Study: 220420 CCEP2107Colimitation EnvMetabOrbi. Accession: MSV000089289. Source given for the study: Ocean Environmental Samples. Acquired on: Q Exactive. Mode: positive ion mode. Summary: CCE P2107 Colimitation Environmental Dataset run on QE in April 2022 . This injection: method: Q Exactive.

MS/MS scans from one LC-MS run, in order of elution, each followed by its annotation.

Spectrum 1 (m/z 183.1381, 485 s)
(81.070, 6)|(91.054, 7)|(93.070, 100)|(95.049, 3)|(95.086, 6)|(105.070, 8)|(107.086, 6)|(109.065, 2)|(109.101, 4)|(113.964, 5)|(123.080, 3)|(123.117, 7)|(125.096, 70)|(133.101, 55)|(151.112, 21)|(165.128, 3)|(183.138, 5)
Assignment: Composition C11H19O2+; not identified further.
Fragment ions: 81.070 C6H9+ (loss of C5H10O2) | 91.054 C7H7+ (loss of C4H12O2) | 93.070 C7H9+ (loss of C4H10O2) | 95.086 C7H11+ (loss of C4H8O2) | 105.070 C8H9+ (loss of C3H10O2) | 107.086 C8H11+ (loss of C3H8O2) | 123.117 C9H15+ (loss of C2H4O2) | 125.096 C8H13O+ (loss of C3H6O) | 133.101 C10H13+ (loss of CH6O2) | 151.112 C10H15O+ (loss of CH4O) | 183.138 C11H19O2+ (precursor)

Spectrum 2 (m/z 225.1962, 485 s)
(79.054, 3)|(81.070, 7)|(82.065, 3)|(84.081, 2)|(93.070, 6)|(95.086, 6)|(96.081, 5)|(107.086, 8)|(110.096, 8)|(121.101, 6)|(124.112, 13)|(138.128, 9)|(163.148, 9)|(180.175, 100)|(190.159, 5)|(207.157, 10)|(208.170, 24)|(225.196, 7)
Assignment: Composition C13H25N2O+; not identified further.
Fragment ions: 81.070 C6H9+ (loss of C7H16N2O) | 93.070 C7H9+ (loss of C6H16N2O) | 95.086 C7H11+ (loss of C6H14N2O) | 96.081 C6H10N+ (loss of C7H15NO) | 107.086 C8H11+ (loss of C5H14N2O) | 110.096 C7H12N+ (loss of C6H13NO) | 121.101 C9H13+ (loss of C4H12N2O) | 124.112 C8H14N+ (loss of C5H11NO) | 138.128 C9H16N+ (loss of C4H9NO) | 163.148 C12H19+ (loss of CH6N2O) | 180.175 C12H22N+ (loss of CH3NO) | 190.159 C13H20N+ (loss of H2O + NH3) | 208.170 C13H22NO+ (loss of NH3) | 225.196 C13H25N2O+ (precursor)

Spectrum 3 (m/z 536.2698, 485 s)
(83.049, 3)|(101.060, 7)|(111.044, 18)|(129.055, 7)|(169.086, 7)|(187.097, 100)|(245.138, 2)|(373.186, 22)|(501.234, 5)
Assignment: C24H42NO12+; most likely C24H38O12 as [M+NH4]+. No structure assigned.
Fragment ions: 101.060 C5H9O2+ | 111.044 C6H7O2+ | 129.055 C6H9O3+ | 169.086 C9H13O3+ | 187.097 C9H15O4+ | 373.186 C18H29O8+ (loss of C6H13NO4) | 501.234 C24H37O11+ (loss of H2O + NH3)

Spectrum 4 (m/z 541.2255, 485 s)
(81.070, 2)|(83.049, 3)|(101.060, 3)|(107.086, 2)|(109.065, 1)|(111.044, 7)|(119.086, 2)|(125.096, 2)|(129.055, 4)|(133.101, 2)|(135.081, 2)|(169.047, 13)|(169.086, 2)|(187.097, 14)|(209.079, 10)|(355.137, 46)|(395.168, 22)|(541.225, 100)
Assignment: C24H38NaO12+; most likely C24H38O12 as [M+Na]+. No structure assigned. Class: Carboxylic acids and derivatives.
Fragment ions: 83.049 C5H7O+ | 101.060 C5H9O2+ | 111.044 C6H7O2+ | 129.055 C6H9O3+ | 169.047 C6H10NaO4+ | 187.097 C9H15O4+ | 209.079 C9H14NaO4+ | 355.137 C15H24NaO8+ (loss of C9H14O4) | 395.168 C18H28NaO8+ (loss of C6H10O4) | 541.225 C24H38NaO12+ (precursor)

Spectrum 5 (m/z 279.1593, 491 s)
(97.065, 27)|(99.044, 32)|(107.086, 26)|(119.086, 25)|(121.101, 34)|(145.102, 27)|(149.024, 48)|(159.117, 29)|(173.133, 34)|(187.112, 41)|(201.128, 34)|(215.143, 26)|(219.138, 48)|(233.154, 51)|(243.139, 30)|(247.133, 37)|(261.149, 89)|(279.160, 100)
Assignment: C16H23O4+; most likely C16H22O4 as [M+H]+. No structure assigned.
Fragment ions: 97.065 C6H9O+ (loss of C10H14O3) | 99.044 C5H7O2+ (loss of C11H16O2) | 107.086 C8H11+ (loss of C8H12O4) | 119.086 C9H11+ (loss of C7H12O4) | 121.101 C9H13+ (loss of C7H10O4) | 145.102 C11H13+ (loss of C5H10O4) | 149.024 C8H5O3+ (loss of C8H18O) | 159.117 C12H15+ (loss of C4H8O4) | 173.133 C13H17+ (loss of C3H6O4) | 187.112 C13H15O+ (loss of C3H8O3) | 201.128 C14H17O+ (loss of C2H6O3) | 215.143 C15H19O+ (loss of CH2O2 + H2O) | 219.138 C14H19O2+ (loss of C2H4O2) | 233.154 C15H21O2+ (loss of CH2O2) | 243.139 C16H19O2+ (loss of 2 H2O) | 247.133 C15H19O3+ (loss of CH4O) | 261.149 C16H21O3+ (loss of H2O) | 279.160 C16H23O4+ (precursor)

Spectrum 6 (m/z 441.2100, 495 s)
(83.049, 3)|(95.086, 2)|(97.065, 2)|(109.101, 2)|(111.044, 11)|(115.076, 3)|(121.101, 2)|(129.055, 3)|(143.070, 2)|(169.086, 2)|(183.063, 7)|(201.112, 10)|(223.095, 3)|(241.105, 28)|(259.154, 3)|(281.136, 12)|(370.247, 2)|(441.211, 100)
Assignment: C20H34NaO9+; most likely C20H34O9 as [M+Na]+. No structure assigned.
Fragment ions: 83.049 C5H7O+ | 95.086 C7H11+ | 97.065 C6H9O+ | 109.101 C8H13+ | 111.044 C6H7O2+ | 115.076 C6H11O2+ | 121.101 C9H13+ | 129.055 C6H9O3+ | 143.070 C7H11O3+ | 169.086 C9H13O3+ | 183.063 C7H12NaO4+ | 201.112 C10H17O4+ | 223.095 C10H16NaO4+ | 241.105 C10H18NaO5+ | 259.154 C13H23O5+ (loss of C7H11NaO4) | 281.136 C13H22NaO5+ (loss of C7H12O4) | 441.211 C20H34NaO9+ (precursor)

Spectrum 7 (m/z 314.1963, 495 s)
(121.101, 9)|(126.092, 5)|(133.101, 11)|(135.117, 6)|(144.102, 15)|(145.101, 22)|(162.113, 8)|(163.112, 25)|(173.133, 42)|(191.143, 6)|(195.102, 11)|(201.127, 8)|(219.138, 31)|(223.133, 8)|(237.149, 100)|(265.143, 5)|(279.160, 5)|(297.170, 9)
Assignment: Composition C16H28NO5+; not identified further.
Fragment ions: 121.101 C9H13+ (loss of C7H15NO5) | 133.101 C10H13+ (loss of C6H15NO5) | 135.117 C10H15+ (loss of C6H13NO5) | 145.101 C11H13+ (loss of C5H15NO5) | 162.113 C7H16NO3+ (loss of C9H12O2) | 163.112 C11H15O+ (loss of C5H13NO4) | 173.133 C13H17+ (loss of C3H11NO5) | 191.143 C13H19O+ (loss of C3H9NO4) | 195.102 C11H15O3+ (loss of C5H13NO2) | 201.127 C14H17O+ (loss of C2H11NO4) | 219.138 C14H19O2+ (loss of C2H9NO3) | 223.133 C13H19O3+ (loss of C3H9NO2) | 237.149 C14H21O3+ (loss of C2H7NO2) | 265.143 C15H21O4+ (loss of CH7NO) | 279.160 C16H23O4+ (loss of H2O + NH3) | 297.170 C16H25O5+ (loss of NH3)

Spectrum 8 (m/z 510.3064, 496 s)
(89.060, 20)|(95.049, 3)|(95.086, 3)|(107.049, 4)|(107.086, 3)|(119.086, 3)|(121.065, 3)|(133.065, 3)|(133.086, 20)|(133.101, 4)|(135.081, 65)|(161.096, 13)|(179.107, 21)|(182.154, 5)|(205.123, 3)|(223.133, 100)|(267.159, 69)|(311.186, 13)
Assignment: C27H44NO8+; most likely C27H40O8 as [M+NH4]+. No structure assigned.
Fragment ions: 135.081 C9H11O+ | 161.096 C11H13O+ | 179.107 C11H15O2+ | 182.154 C11H20NO+ | 223.133 C13H19O3+ | 267.159 C15H23O4+ | 311.186 C17H27O5+ (loss of C10H17NO3)
Chance of each structure for C27H40O8 [M+NH4]+: 25% CC(C)(c1ccc(OCCOCCOCCO)cc1)c1ccc(OCCOCCOCCO)cc1 | 8% CC(C)(c1ccc(OCCOCCO)cc1)c1ccc(OCCOCCOCCOCCO)cc1 (in silico) | 4% CCC(c1ccc(OCCOCCOCCO)cc1)c1ccc(OCCOCCOCCO)cc1 | 63% other

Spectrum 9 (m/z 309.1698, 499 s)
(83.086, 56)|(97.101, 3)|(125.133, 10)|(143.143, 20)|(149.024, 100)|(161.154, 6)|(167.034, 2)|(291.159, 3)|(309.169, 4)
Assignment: Composition C17H25O5+; not identified further.
Fragment ions: 83.086 C6H11+ | 125.133 C9H17+ (loss of C8H8O5) | 143.143 C9H19O+ (loss of C8H6O4) | 149.024 C8H5O3+ (loss of C9H20O2) | 161.154 C9H21O2+ (loss of C8H4O3) | 309.169 C17H25O5+ (precursor)

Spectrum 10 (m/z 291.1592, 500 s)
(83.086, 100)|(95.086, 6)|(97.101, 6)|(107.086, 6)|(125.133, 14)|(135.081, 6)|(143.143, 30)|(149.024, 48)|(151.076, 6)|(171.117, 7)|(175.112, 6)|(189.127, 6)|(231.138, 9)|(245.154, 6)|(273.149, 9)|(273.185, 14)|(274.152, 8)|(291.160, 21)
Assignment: Composition C17H23O4+; not identified further.
Fragment ions: 83.086 C6H11+ | 95.086 C7H11+ (loss of C10H12O4) | 97.101 C7H13+ (loss of C10H10O4) | 107.086 C8H11+ (loss of C9H12O4) | 125.133 C9H17+ (loss of C8H6O4) | 135.081 C9H11O+ (loss of C8H12O3) | 143.143 C9H19O+ (loss of C8H4O3) | 149.024 C8H5O3+ (loss of C9H18O) | 151.076 C9H11O2+ (loss of C8H12O2) | 171.117 C13H15+ (loss of C4H8O4) | 175.112 C12H15O+ (loss of C5H8O3) | 189.127 C13H17O+ (loss of C4H6O3) | 231.138 C15H19O2+ (loss of C2H4O2) | 245.154 C16H21O2+ (loss of CH2O2) | 273.149 C17H21O3+ (loss of H2O) | 291.160 C17H23O4+ (precursor)

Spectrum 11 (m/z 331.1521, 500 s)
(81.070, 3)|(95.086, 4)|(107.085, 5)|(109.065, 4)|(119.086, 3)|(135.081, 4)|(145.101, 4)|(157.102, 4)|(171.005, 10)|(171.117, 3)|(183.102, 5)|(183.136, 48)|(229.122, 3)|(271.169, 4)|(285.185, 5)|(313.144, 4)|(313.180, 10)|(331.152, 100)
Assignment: C17H24NaO5+; most likely C17H24O5 as [M+Na]+. No structure assigned.
Fragment ions: 81.070 C6H9+ | 95.086 C7H11+ | 107.085 C8H11+ | 109.065 C7H9O+ | 119.086 C9H11+ | 135.081 C9H11O+ (loss of C8H13NaO4) | 145.101 C11H13+ (loss of C6H11NaO5) | 157.102 C12H13+ (loss of C5H11NaO5) | 171.117 C13H15+ (loss of C4H9NaO5) | 183.102 C10H15O3+ (loss of C7H9NaO2) | 183.136 C9H20NaO2+ (loss of C8H4O3) | 229.122 C15H17O2+ (loss of C2H7NaO3) | 331.152 C17H24NaO5+ (precursor)

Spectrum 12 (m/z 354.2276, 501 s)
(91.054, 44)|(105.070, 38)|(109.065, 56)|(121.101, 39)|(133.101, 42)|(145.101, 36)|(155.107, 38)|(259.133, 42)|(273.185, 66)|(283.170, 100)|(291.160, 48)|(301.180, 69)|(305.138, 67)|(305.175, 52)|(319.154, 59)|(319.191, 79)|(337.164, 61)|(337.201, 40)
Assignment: C19H32NO5+; most likely C19H28O5 as [M+NH4]+. No structure assigned.
Fragment ions: 91.054 C7H7+ | 105.070 C8H9+ | 109.065 C7H9O+ | 121.101 C9H13+ | 133.101 C10H13+ | 145.101 C11H13+ | 155.107 C9H15O2+ (loss of C10H17NO3) | 259.133 C16H19O3+ (loss of C3H13NO2) | 273.185 C18H25O2+ (loss of CH7NO3) | 283.170 C19H23O2+ (loss of H9NO3) | 291.160 C17H23O4+ (loss of C2H9NO) | 301.180 C19H25O3+ (loss of 2 H2O + NH3) | 305.175 C18H25O4+ (loss of CH7NO) | 319.191 C19H27O4+ (loss of H2O + NH3) | 337.201 C19H29O5+ (loss of NH3)

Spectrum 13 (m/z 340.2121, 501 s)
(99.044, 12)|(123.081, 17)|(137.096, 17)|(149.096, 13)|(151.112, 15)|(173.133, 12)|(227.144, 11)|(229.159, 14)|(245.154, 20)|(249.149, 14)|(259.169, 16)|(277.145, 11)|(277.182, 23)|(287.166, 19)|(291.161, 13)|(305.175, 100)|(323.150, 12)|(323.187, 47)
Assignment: C18H30NO5+; most likely C18H26O5 as [M+NH4]+. No structure assigned.
Fragment ions: 99.044 C5H7O2+ | 123.081 C8H11O+ | 137.096 C9H13O+ | 149.096 C10H13O+ (loss of C8H17NO4) | 151.112 C10H15O+ (loss of C8H15NO4) | 173.133 C13H17+ (loss of C5H13NO5) | 227.144 C16H19O+ (loss of C2H11NO4) | 229.159 C16H21O+ (loss of C2H9NO4) | 245.154 C16H21O2+ (loss of C2H9NO3) | 249.149 C15H21O3+ (loss of C3H9NO2) | 259.169 C17H23O2+ (loss of CH7NO3) | 305.175 C18H25O4+ (loss of H2O + NH3)

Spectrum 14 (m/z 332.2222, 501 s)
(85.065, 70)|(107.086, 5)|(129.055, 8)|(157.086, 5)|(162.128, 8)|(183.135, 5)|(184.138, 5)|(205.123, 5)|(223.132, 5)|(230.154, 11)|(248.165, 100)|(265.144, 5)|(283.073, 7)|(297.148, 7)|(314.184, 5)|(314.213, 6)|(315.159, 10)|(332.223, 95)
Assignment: Composition C20H30NO3+; not identified further.
Fragment ions: 85.065 C5H9O+ | 107.086 C8H11+ | 129.055 C6H9O3+ | 157.086 C8H13O3+ (loss of C12H17N) | 162.128 C11H16N+ (loss of C9H14O3) | 205.123 C13H17O2+ (loss of C7H13NO) | 230.154 C15H20NO+ (loss of C5H10O2) | 248.165 C15H22NO2+ (loss of C5H8O) | 314.213 C20H28NO2+ (loss of H2O) | 332.223 C20H30NO3+ (precursor)

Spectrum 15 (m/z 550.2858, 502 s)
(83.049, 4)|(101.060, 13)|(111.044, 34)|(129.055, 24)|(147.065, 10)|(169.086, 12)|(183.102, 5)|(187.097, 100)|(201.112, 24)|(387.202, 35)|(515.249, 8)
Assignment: C25H44NO12+; most likely C25H40O12 as [M+NH4]+. No structure assigned.
Fragment ions: 83.049 C5H7O+ | 101.060 C5H9O2+ | 111.044 C6H7O2+ | 129.055 C6H9O3+ | 147.065 C6H11O4+ | 169.086 C9H13O3+ | 183.102 C10H15O3+ | 187.097 C9H15O4+ | 201.112 C10H17O4+ | 387.202 C19H31O8+ (loss of C6H13NO4) | 515.249 C25H39O11+ (loss of H2O + NH3)

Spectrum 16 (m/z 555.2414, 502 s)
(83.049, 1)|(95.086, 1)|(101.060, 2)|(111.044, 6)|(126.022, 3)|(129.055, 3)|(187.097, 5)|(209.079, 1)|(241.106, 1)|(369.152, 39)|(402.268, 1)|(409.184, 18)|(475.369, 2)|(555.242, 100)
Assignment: C25H40NaO12+; most likely C25H40O12 as [M+Na]+. No structure assigned. Class: Carboxylic acids and derivatives.
Fragment ions: 101.060 C5H9O2+ | 111.044 C6H7O2+ | 129.055 C6H9O3+ | 187.097 C9H15O4+ | 369.152 C16H26NaO8+ (loss of C9H14O4) | 409.184 C19H30NaO8+ (loss of C6H10O4) | 555.242 C25H40NaO12+ (precursor)

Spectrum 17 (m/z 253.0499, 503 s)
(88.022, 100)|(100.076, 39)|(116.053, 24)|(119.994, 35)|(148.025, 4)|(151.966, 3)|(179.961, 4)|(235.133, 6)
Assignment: C8H17N2OS3+; most likely C8H16N2OS3 as [M+H]+. No structure assigned.
Fragment ions: 88.022 C3H6NS+ (loss of C5H11NOS2) | 100.076 C5H10NO+ (loss of C3H7NS3) | 116.053 C5H10NS+ (loss of C3H7NOS2) | 119.994 C3H6NS2+ (loss of C5H11NOS) | 148.025 C5H10NS2+ (loss of C3H7NOS) | 179.961 C4H6NOS3+ (loss of C4H11N)
Chance of each structure for C8H16N2OS3 [M+H]+: 7% CCN(CC)C(=S)SSC(=O)N(C)C (in silico) | 6% CCN(CC)C(=O)SSC(=S)N(C)C (in silico) | 87% other

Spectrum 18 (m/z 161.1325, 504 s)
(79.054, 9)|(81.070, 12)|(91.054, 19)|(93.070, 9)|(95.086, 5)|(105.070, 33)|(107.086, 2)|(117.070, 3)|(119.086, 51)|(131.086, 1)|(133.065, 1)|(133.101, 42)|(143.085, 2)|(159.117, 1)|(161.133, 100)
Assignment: Composition C12H17+; not identified further.
Fragment ions: 79.054 C6H7+ (loss of C6H10) | 81.070 C6H9+ (loss of C6H8) | 91.054 C7H7+ (loss of C5H10) | 93.070 C7H9+ (loss of C5H8) | 95.086 C7H11+ (loss of C5H6) | 105.070 C8H9+ (loss of C4H8) | 107.086 C8H11+ (loss of C4H6) | 117.070 C9H9+ (loss of C3H8) | 119.086 C9H11+ (loss of C3H6) | 133.101 C10H13+ (loss of C2H4) | 161.133 C12H17+ (precursor)

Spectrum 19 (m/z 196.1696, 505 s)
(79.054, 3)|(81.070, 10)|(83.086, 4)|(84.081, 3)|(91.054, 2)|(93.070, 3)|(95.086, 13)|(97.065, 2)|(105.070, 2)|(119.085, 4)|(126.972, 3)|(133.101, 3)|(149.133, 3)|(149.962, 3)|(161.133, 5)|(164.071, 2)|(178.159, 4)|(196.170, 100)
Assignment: Composition C12H22NO+; not identified further.
Fragment ions: 79.054 C6H7+ (loss of C6H15NO) | 81.070 C6H9+ (loss of C6H13NO) | 83.086 C6H11+ (loss of C6H11NO) | 84.081 C5H10N+ (loss of C7H12O) | 91.054 C7H7+ (loss of C5H15NO) | 93.070 C7H9+ (loss of C5H13NO) | 95.086 C7H11+ (loss of C5H11NO) | 97.065 C6H9O+ (loss of C6H13N) | 105.070 C8H9+ (loss of C4H13NO) | 119.085 C9H11+ (loss of C3H11NO) | 133.101 C10H13+ (loss of C2H9NO) | 149.133 C11H17+ (loss of CH5NO) | 161.133 C12H17+ (loss of H2O + NH3) | 178.159 C12H20N+ (loss of H2O) | 196.170 C12H22NO+ (precursor)

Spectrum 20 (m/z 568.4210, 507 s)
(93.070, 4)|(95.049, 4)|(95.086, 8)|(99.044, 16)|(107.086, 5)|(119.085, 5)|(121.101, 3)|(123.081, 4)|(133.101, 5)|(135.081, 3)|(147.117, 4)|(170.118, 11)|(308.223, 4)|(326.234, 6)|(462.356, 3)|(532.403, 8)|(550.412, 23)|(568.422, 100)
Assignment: Composition C32H58NO7+; not identified further.
Fragment ions: 93.070 C7H9+ | 95.049 C6H7O+ | 95.086 C7H11+ | 99.044 C5H7O2+ | 107.086 C8H11+ | 119.085 C9H11+ | 121.101 C9H13+ | 123.081 C8H11O+ | 133.101 C10H13+ | 135.081 C9H11O+ | 147.117 C11H15+ | 170.118 C9H16NO2+ | 308.223 C18H30NO3+ | 326.234 C18H32NO4+ | 550.412 C32H56NO6+ (loss of H2O) | 568.422 C32H58NO7+ (precursor)

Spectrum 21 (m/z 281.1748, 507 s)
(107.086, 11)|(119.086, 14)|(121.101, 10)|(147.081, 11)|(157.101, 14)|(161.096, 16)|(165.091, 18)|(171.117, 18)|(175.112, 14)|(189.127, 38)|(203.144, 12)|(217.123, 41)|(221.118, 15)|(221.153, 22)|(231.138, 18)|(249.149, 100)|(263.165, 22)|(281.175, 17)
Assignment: C16H25O4+; most likely C16H24O4 as [M+H]+. No structure assigned.
Fragment ions: 107.086 C8H11+ (loss of C8H14O4) | 119.086 C9H11+ (loss of C7H14O4) | 121.101 C9H13+ (loss of C7H12O4) | 147.081 C10H11O+ (loss of C6H14O3) | 161.096 C11H13O+ (loss of C5H12O3) | 165.091 C10H13O2+ (loss of C6H12O2) | 171.117 C13H15+ (loss of C3H10O4) | 175.112 C12H15O+ (loss of C4H10O3) | 189.127 C13H17O+ (loss of C3H8O3) | 203.144 C14H19O+ (loss of C2H6O3) | 217.123 C14H17O2+ (loss of C2H8O2) | 221.118 C13H17O3+ (loss of C3H8O) | 221.153 C14H21O2+ (loss of C2H4O2) | 231.138 C15H19O2+ (loss of CH6O2) | 249.149 C15H21O3+ (loss of CH4O) | 263.165 C16H23O3+ (loss of H2O) | 281.175 C16H25O4+ (precursor)

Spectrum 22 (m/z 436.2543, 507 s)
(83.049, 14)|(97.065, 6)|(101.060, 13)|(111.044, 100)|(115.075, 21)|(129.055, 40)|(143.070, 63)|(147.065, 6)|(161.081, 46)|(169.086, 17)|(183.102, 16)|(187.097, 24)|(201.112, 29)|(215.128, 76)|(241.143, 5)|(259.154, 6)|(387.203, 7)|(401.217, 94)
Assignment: C20H38NO9+; most likely C20H34O9 as [M+NH4]+. No structure assigned.
Fragment ions: 83.049 C5H7O+ | 97.065 C6H9O+ | 101.060 C5H9O2+ | 111.044 C6H7O2+ | 115.075 C6H11O2+ | 129.055 C6H9O3+ | 143.070 C7H11O3+ | 147.065 C6H11O4+ | 161.081 C7H13O4+ | 169.086 C9H13O3+ | 183.102 C10H15O3+ | 187.097 C9H15O4+ | 201.112 C10H17O4+ | 215.128 C11H19O4+ | 241.143 C13H21O4+ (loss of C7H17NO5) | 259.154 C13H23O5+ (loss of C7H15NO4) | 387.203 C19H31O8+ (loss of CH7NO) | 401.217 C20H33O8+ (loss of H2O + NH3)

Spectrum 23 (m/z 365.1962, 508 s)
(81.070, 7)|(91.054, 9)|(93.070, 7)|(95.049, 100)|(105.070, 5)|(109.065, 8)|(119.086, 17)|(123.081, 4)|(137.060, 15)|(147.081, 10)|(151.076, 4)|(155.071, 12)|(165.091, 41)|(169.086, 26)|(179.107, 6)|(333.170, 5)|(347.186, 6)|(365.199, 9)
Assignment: Composition C20H29O6+; not identified further.
Fragment ions: 81.070 C6H9+ | 91.054 C7H7+ | 93.070 C7H9+ | 95.049 C6H7O+ | 105.070 C8H9+ | 109.065 C7H9O+ | 119.086 C9H11+ | 123.081 C8H11O+ | 137.060 C8H9O2+ | 147.081 C10H11O+ | 151.076 C9H11O2+ | 155.071 C8H11O3+ | 165.091 C10H13O2+ | 169.086 C9H13O3+ (loss of C11H16O3) | 179.107 C11H15O2+ (loss of C9H14O4) | 333.170 C19H25O5+ (loss of CH4O) | 347.186 C20H27O5+ (loss of H2O) | 365.199 C20H29O6+ (precursor)

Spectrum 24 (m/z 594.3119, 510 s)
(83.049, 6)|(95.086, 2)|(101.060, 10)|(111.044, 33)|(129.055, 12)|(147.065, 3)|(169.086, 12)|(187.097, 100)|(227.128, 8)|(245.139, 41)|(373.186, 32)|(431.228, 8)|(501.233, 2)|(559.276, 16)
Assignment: C27H48NO13+; most likely C27H44O13 as [M+NH4]+. No structure assigned.
Fragment ions: 83.049 C5H7O+ | 101.060 C5H9O2+ | 111.044 C6H7O2+ | 129.055 C6H9O3+ | 169.086 C9H13O3+ | 187.097 C9H15O4+ | 227.128 C12H19O4+ | 245.139 C12H21O5+ | 373.186 C18H29O8+ | 431.228 C21H35O9+ (loss of C6H13NO4) | 559.276 C27H43O12+ (loss of H2O + NH3)

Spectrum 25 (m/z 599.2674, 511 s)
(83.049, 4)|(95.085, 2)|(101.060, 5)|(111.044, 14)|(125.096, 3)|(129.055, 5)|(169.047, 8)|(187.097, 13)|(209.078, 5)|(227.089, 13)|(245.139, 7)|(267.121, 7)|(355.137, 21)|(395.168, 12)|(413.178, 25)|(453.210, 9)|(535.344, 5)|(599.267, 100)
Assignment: C27H44NaO13+; most likely C27H44O13 as [M+Na]+. No structure assigned.
Fragment ions: 83.049 C5H7O+ | 95.085 C7H11+ | 101.060 C5H9O2+ | 111.044 C6H7O2+ | 125.096 C8H13O+ | 129.055 C6H9O3+ | 169.047 C6H10NaO4+ | 187.097 C9H15O4+ | 209.078 C9H14NaO4+ | 227.089 C9H16NaO5+ | 245.139 C12H21O5+ | 267.121 C12H20NaO5+ | 355.137 C15H24NaO8+ | 395.168 C18H28NaO8+ | 413.178 C18H30NaO9+ (loss of C9H14O4) | 453.210 C21H34NaO9+ (loss of C6H10O4) | 599.267 C27H44NaO13+ (precursor)

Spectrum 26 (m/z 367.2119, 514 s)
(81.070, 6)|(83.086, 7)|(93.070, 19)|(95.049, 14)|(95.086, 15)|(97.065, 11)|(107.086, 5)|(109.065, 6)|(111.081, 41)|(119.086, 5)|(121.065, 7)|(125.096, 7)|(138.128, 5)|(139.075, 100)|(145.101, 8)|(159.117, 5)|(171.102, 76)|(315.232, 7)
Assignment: Composition C20H31O6+; not identified further.
Fragment ions: 81.070 C6H9+ | 83.086 C6H11+ | 93.070 C7H9+ | 95.049 C6H7O+ | 95.086 C7H11+ | 97.065 C6H9O+ | 107.086 C8H11+ | 109.065 C7H9O+ | 111.081 C7H11O+ | 119.086 C9H11+ | 121.065 C8H9O+ | 125.096 C8H13O+ | 139.075 C8H11O2+ | 145.101 C11H13+ | 159.117 C12H15+ | 171.102 C9H15O3+ (loss of C11H16O3)

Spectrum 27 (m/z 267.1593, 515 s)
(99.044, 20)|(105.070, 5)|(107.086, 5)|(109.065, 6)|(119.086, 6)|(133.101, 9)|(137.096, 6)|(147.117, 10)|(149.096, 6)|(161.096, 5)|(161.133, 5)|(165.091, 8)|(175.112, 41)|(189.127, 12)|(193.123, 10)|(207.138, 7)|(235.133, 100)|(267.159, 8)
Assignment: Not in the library, but it fragments like Methyl jasmonate (CCC=CCC1C(=O)CCC1CC(=O)OC) offset by +42.0106 = +C2H2O. Formula C15H22O4, [M+H]+. The link is tentative.
Fragment ions: 99.044 C5H7O2+ (loss of C10H16O2) | 105.070 C8H9+ (loss of C7H14O4) | 107.086 C8H11+ (loss of C7H12O4) | 109.065 C7H9O+ (loss of C8H14O3) | 119.086 C9H11+ (loss of C6H12O4) | 133.101 C10H13+ (loss of C5H10O4) | 137.096 C9H13O+ (loss of C6H10O3) | 147.117 C11H15+ (loss of C4H8O4) | 149.096 C10H13O+ (loss of C5H10O3) | 161.096 C11H13O+ (loss of C4H10O3) | 161.133 C12H17+ (loss of C3H6O4) | 165.091 C10H13O2+ (loss of C5H10O2) | 175.112 C12H15O+ (loss of C3H8O3) | 189.127 C13H17O+ (loss of C2H6O3) | 193.123 C12H17O2+ (loss of C3H6O2) | 207.138 C13H19O2+ (loss of C2H4O2) | 235.133 C14H19O3+ (loss of CH4O) | 267.159 C15H23O4+ (precursor)

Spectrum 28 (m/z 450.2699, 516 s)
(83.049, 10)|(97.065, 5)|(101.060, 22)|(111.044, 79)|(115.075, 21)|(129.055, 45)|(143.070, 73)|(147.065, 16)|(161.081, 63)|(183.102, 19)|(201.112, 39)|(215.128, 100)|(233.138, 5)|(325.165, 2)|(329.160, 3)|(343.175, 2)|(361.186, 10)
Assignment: C21H40NO9+; most likely C21H36O9 as [M+NH4]+. No structure assigned.
Fragment ions: 83.049 C5H7O+ | 97.065 C6H9O+ | 101.060 C5H9O2+ | 111.044 C6H7O2+ | 115.075 C6H11O2+ | 129.055 C6H9O3+ | 143.070 C7H11O3+ | 147.065 C6H11O4+ | 161.081 C7H13O4+ | 183.102 C10H15O3+ | 201.112 C10H17O4+ | 215.128 C11H19O4+ | 233.138 C11H21O5+ | 361.186 C17H29O8+ (loss of C4H11NO)

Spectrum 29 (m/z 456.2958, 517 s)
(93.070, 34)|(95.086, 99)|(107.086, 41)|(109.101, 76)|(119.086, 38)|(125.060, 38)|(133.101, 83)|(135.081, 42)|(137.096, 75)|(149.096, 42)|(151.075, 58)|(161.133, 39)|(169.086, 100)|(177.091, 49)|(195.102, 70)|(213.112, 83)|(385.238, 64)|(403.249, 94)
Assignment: C24H42NO7+; most likely C24H38O7 as [M+NH4]+. No structure assigned.
Fragment ions: 93.070 C7H9+ | 95.086 C7H11+ | 107.086 C8H11+ | 109.101 C8H13+ | 119.086 C9H11+ | 125.060 C7H9O2+ | 133.101 C10H13+ | 135.081 C9H11O+ | 137.096 C9H13O+ | 149.096 C10H13O+ | 151.075 C9H11O2+ | 161.133 C12H17+ | 169.086 C9H13O3+ | 177.091 C11H13O2+ | 195.102 C11H15O3+ | 213.112 C11H17O4+ | 385.238 C24H33O4+ (loss of H9NO3) | 403.249 C24H35O5+ (loss of 2 H2O + NH3)
